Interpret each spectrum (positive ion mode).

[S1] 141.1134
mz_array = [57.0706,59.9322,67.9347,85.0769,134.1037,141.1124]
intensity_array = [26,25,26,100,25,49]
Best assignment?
Likely formula C6H12N4 ([M+H]+, ion C6H13N4+). Retention 15.3 min.
Candidates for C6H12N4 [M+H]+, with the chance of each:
  Methenamine, C1N2CN3CN1CN(C2)C3 49%
  something else 51%
Annotated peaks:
  57.0706 C4H9+ loss of C2H4N4
  85.0769 C4H9N2+ loss of C2H4N2
  141.1124 C6H13N4+ precursor

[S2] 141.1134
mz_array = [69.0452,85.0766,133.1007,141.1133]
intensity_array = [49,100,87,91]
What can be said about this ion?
Likely formula C6H12N4 ([M+H]+, ion C6H13N4+). Retention 15.5 min.
Candidates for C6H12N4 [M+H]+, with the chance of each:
  Methenamine, C1N2CN3CN1CN(C2)C3 32%
  3-methylidene-1,2,4-triazocan-6-imine, C=C1NCC(=N)CCNN1 3%
  something else 65%
Annotated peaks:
  69.0452 C3H5N2+ loss of C3H8N2
  85.0766 C4H9N2+ loss of C2H4N2
  141.1133 C6H13N4+ precursor

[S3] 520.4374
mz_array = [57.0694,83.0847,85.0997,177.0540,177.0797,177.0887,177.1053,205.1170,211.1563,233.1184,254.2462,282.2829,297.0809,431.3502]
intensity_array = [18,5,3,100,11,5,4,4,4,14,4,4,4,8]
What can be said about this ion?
Likely formula C32H54O4 ([M+NH4]+, ion C32H58NO4+). Retention 16.3 min.
Annotated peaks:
  57.0694 C4H9+
  83.0847 C6H11+
  177.0540 C10H9O3+
  233.1184 C14H17O3+
  431.3502 C28H47O3+ loss of C4H11NO

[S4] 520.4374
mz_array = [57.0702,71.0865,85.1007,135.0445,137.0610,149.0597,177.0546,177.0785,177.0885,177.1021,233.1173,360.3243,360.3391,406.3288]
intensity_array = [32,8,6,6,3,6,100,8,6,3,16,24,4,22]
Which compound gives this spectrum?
Ion formula C32H58NO4+; adduct and structure open. Retention 16.4 min.
Annotated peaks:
  57.0702 C4H9+
  71.0865 C5H11+
  85.1007 C6H13+
  135.0445 C8H7O2+
  149.0597 C9H9O2+
  177.0546 C10H9O3+
  233.1173 C14H17O3+
  360.3243 C24H42NO+
  406.3288 C25H44NO3+

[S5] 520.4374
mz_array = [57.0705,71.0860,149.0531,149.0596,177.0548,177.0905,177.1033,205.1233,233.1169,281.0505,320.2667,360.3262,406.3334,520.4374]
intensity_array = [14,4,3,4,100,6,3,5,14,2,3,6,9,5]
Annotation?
Likely formula C32H54O4 ([M+NH4]+, ion C32H58NO4+). Retention 16.5 min.
Annotated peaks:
  57.0705 C4H9+
  71.0860 C5H11+
  177.0548 C10H9O3+
  177.0905 C11H13O2+
  205.1233 C13H17O2+
  233.1169 C14H17O3+
  360.3262 C24H42NO+
  406.3334 C25H44NO3+
  520.4374 C32H58NO4+ precursor

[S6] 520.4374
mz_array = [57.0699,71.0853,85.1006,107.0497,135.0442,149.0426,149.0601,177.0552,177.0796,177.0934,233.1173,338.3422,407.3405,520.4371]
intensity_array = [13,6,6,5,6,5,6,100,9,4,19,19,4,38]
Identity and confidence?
Likely formula C32H54O4 ([M+NH4]+, ion C32H58NO4+). Retention 16.5 min.
Annotated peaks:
  57.0699 C4H9+
  71.0853 C5H11+
  85.1006 C6H13+
  107.0497 C7H7O+
  135.0442 C8H7O2+
  149.0601 C9H9O2+
  177.0552 C10H9O3+
  233.1173 C14H17O3+
  338.3422 C22H44NO+
  520.4371 C32H58NO4+ precursor

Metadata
Organism or sample type: Bacillus subtilis
Acquired on: 6545 Q-TOF LC/MS
Preparation in this study: Culture extracts analysed by LC-MS/MS on an Agilent 6545 Q-TOF.
Strain: NCIB 3610
Project: Bacillus subtilis 3610 TTC induction preliminary results v1
MassIVE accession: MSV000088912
